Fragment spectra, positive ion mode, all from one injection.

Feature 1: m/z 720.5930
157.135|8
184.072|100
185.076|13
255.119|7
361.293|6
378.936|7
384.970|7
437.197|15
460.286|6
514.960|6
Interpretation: Level 3: PC O-32:0 | C40H82NO7P | [M+H]+. Observed at 5.7 min.

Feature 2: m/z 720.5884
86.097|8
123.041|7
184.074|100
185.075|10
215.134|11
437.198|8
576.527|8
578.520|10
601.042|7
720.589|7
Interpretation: Lipid: PC O-32:0 (C40H82NO7P, [M+H]+). Observed at 5.8 min.
Fragment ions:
720.589: C40H83NO7P+ (precursor)
86.097: C5H12N+

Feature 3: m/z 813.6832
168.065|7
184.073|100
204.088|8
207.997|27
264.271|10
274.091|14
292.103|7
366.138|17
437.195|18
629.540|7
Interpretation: Level 3: SM 42:2;O2 | C47H93N2O6P | [M+H]+. Observed at 6.1 min.
Fragment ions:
168.065: C8H10NO3+

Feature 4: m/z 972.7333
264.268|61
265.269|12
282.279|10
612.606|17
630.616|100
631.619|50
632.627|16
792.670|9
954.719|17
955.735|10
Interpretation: Ion C54H102NO13+, likely [M+H]+ of C54H101NO13; structure open. (p = 0.96). Observed at 6.2 min.
Fragment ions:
954.719: C54H100NO12+ loss of H2O
792.670: C48H90NO7+
632.627: C42H82NO2+
630.616: C42H80NO2+
612.606: C42H78NO+
282.279: C18H36NO+
264.268: C18H34N+

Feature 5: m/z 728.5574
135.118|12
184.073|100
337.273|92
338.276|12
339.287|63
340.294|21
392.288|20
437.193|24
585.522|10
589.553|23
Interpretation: Ion formula C41H79NO7P+; adduct and structure open. (p = 1.00). Observed at 6.2 min.
Fragment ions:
589.553: C39H73O3+
585.522: C39H69O3+
392.288: C20H43NO4P+
339.287: C21H39O3+
337.273: C21H37O3+

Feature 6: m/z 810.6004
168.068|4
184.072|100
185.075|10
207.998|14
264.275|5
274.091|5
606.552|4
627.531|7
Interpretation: Ion C46H85NO8P+, likely [M+H]+ of C46H84NO8P; structure open. (p = 0.90). Observed at 6.3 min.
Fragment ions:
627.531: C41H71O4+
606.552: C35H77NO4P+
207.998: C5H7NO6P+

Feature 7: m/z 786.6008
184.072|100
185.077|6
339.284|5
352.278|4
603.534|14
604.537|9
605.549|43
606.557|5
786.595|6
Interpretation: Lipid: PC 36:2 (C44H84NO8P, [M+H]+). Observed at 6.3 min.
Fragment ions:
786.595: C44H85NO8P+ (precursor)
605.549: C39H73O4+
604.537: C35H75NO4P+
603.534: C39H71O4+

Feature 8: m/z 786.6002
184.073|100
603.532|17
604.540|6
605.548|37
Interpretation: [M+H]+ of PC 36:2, C44H84NO8P (rule-based lipid annotation). Observed at 6.4 min.
Fragment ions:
605.548: C39H73O4+
603.532: C39H71O4+

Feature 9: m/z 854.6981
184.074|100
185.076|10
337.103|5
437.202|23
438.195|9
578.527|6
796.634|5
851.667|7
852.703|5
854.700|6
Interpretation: Level 3: PC O-42:3 | C50H96NO7P | [M+H]+. Observed at 6.4 min.
Fragment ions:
854.700: C50H97NO7P+ (precursor)
578.527: C33H73NO4P+

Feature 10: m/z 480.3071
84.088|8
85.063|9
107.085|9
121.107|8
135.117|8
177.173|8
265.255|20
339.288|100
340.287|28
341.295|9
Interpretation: lysophosphatidylethanolamine; LPE 18:1; C23H46NO7P; [M+H]+. Observed at 6.5 min.
Fragment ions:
339.288: C21H39O3+
135.117: C10H15+
107.085: C8H11+
85.063: C5H9O+

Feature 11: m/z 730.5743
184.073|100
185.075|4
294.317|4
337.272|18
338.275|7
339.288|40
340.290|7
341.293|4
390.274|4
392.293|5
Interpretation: Ion formula C41H81NO7P+; adduct and structure open. Likely class: Glycerophospholipids. (p = 1.00). Observed at 6.7 min.
Fragment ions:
390.274: C20H41NO4P+
339.288: C21H39O3+
337.272: C21H37O3+
294.317: C20H40N+

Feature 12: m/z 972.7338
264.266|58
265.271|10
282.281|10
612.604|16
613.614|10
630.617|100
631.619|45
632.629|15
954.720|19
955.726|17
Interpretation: Ion C54H102NO13+, likely [M+H]+ of C54H101NO13; structure open. (p = 0.98). Observed at 6.7 min.
Fragment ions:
954.720: C54H100NO12+ loss of H2O
632.629: C42H82NO2+
630.617: C42H80NO2+
613.614: C39H81O4+
612.604: C42H78NO+
282.281: C18H36NO+
264.266: C18H34N+

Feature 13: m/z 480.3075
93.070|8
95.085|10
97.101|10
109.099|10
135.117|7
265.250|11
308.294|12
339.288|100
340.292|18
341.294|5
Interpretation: LPE 18:1, C23H46NO7P, [M+H]+; lysophosphatidylethanolamine by its class-specific fragments. Observed at 6.8 min.
Fragment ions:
339.288: C21H39O3+
308.294: C20H38NO+
265.250: C18H33O+
135.117: C10H15+
97.101: C7H13+
95.085: C7H11+
93.070: C7H9+

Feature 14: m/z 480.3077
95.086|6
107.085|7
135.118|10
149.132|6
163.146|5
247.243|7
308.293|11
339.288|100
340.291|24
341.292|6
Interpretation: [M+H]+ of LPE 18:1, C23H46NO7P (rule-based lipid annotation). Observed at 6.8 min.
Fragment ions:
339.288: C21H39O3+
308.293: C20H38NO+
247.243: C18H31+
163.146: C12H19+
149.132: C11H17+
135.118: C10H15+
107.085: C8H11+
95.086: C7H11+

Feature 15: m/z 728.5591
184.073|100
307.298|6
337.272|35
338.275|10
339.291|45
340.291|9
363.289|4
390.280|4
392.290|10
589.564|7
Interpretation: Ion formula C41H79NO7P+; adduct and structure open. (p = 1.00). Observed at 6.8 min.
Fragment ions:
363.289: C23H39O3+
337.272: C21H37O3+
307.298: C21H39O+

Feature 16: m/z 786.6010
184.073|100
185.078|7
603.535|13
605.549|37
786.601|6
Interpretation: Level 3: PC 36:2 | C44H84NO8P | [M+H]+. Observed at 6.8 min.
Fragment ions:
786.601: C44H85NO8P+ (precursor)
605.549: C39H73O4+
603.535: C39H71O4+

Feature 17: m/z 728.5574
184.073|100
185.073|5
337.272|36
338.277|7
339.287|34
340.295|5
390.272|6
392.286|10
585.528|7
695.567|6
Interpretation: Ion formula C41H79NO7P+; adduct and structure open. (p = 1.00). Observed at 6.9 min.
Fragment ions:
585.528: C39H69O3+
390.272: C20H41NO4P+
339.287: C21H39O3+
337.272: C21H37O3+

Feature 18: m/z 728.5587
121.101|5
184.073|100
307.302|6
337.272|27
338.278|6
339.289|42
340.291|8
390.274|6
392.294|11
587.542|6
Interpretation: Ion formula C41H79NO7P+; adduct and structure open. (p = 1.00). Observed at 7.0 min.
Fragment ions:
587.542: C39H71O3+
390.274: C20H41NO4P+
339.289: C21H39O3+
337.272: C21H37O3+
121.101: C9H13+

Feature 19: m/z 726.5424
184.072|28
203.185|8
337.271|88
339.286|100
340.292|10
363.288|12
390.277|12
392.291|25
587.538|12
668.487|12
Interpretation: Ion C41H77NO7P+, likely [M+H]+ of C41H76NO7P; structure open. Likely class: Glycerophospholipids. (p = 0.94). Observed at 7.0 min.
Fragment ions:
587.538: C39H71O3+
363.288: C23H39O3+
339.286: C21H39O3+
337.271: C21H37O3+

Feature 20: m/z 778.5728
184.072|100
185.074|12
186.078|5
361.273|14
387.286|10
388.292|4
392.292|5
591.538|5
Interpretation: Ion C45H81NO7P+, likely [M+H]+ of C45H80NO7P; structure open. (p = 0.93). Observed at 7.0 min.
Fragment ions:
591.538: C38H71O4+
387.286: C25H39O3+
361.273: C23H37O3+

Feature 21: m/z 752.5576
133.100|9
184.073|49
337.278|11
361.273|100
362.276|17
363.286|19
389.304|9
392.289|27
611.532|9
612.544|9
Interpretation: Ion formula C43H79NO7P+; adduct and structure open. (p = 0.99). Observed at 7.1 min.
Fragment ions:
612.544: C37H75NO3P+
392.289: C20H43NO4P+
389.304: C25H41O3+
363.286: C23H39O3+
361.273: C23H37O3+
133.100: C10H13+

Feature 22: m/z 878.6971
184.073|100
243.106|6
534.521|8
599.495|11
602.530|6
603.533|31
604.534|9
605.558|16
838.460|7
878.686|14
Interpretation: Level 3: PC O-44:5 | C52H96NO7P | [M+H]+. Only the total of carbons and double bonds is known. Observed at 7.1 min.
Fragment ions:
605.558: C36H78O4P+
603.533: C39H71O4+
534.521: C35H68NO2+

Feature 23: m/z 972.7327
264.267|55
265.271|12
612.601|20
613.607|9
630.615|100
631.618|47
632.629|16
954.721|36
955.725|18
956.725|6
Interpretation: Ion C54H102NO13+, likely [M+H]+ of C54H101NO13; structure open. Likely class: Sphingolipids. (p = 0.99). Observed at 7.2 min.
Fragment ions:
954.721: C54H100NO12+ loss of H2O
632.629: C42H82NO2+
630.615: C42H80NO2+
612.601: C42H78NO+
264.267: C18H34N+

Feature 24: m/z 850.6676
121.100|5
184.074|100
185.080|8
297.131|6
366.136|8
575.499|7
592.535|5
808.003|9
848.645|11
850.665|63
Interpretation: Level 3: PC O-42:5 | C50H92NO7P | [M+H]+. Observed at 7.3 min.
Fragment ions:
850.665: C50H93NO7P+ (precursor)
121.100: C9H13+

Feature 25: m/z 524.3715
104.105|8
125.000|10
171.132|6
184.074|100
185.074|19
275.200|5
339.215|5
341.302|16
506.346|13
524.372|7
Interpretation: Level 3: LPC 18:0 | C26H54NO7P | [M+H]+. Observed at 7.4 min.
Fragment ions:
524.372: C26H55NO7P+ (precursor)
341.302: C21H41O3+
275.200: C18H27O2+
125.000: C2H6O4P+
104.105: C5H14NO+

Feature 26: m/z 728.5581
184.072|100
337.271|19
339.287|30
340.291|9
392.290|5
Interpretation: Ion formula C41H79NO7P+; adduct and structure open. (p = 1.00). Observed at 7.5 min.
Fragment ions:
339.287: C21H39O3+
337.271: C21H37O3+

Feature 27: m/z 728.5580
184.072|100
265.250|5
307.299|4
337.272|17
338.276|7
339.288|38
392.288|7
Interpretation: Ion formula C41H79NO7P+; adduct and structure open. (p = 1.00). Observed at 7.5 min.
Fragment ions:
392.288: C20H43NO4P+
339.288: C21H39O3+
337.272: C21H37O3+
307.299: C21H39O+
265.250: C18H33O+

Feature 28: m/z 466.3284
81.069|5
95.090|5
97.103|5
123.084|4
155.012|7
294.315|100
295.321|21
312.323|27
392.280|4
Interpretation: Ion C23H49NO6P+, likely [M+H]+ of C23H48NO6P; structure open. Likely class: Glycerophospholipids. (p = 0.93). Observed at 7.6 min.
Fragment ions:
312.323: C20H42NO+
294.315: C20H40N+
81.069: C6H9+
Candidates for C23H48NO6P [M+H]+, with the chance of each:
CCCCCCCCC=CCCCCCCCCNCCOP(=O)(O)OCC(O)CO (in silico): 0.09
other: 0.91

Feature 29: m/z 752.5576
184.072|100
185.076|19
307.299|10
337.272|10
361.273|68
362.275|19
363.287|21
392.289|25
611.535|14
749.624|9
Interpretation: Ion formula C43H79NO7P+; adduct and structure open. (p = 0.99). Observed at 7.7 min.
Fragment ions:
611.535: C41H71O3+
392.289: C20H43NO4P+
363.287: C23H39O3+
361.273: C23H37O3+
337.272: C21H37O3+
307.299: C21H39O+

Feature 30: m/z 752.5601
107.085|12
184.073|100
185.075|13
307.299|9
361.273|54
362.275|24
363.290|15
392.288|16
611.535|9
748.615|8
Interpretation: Ion formula C43H79NO7P+; adduct and structure open. (p = 0.99). Observed at 7.7 min.
Fragment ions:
611.535: C41H71O3+
392.288: C20H43NO4P+
363.290: C23H39O3+
361.273: C23H37O3+
307.299: C21H39O+
107.085: C8H11+

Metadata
Organism: Homo sapiens
Instrument: maXis
Run details: extract: ethyl acetate and methanol; method: Bruker maXis Impact II, C18 reversed-phase LC-MS/MS; clinical group: cystic fibrosis; material: sputum
Project: Longitudinal CF Sputum Samples
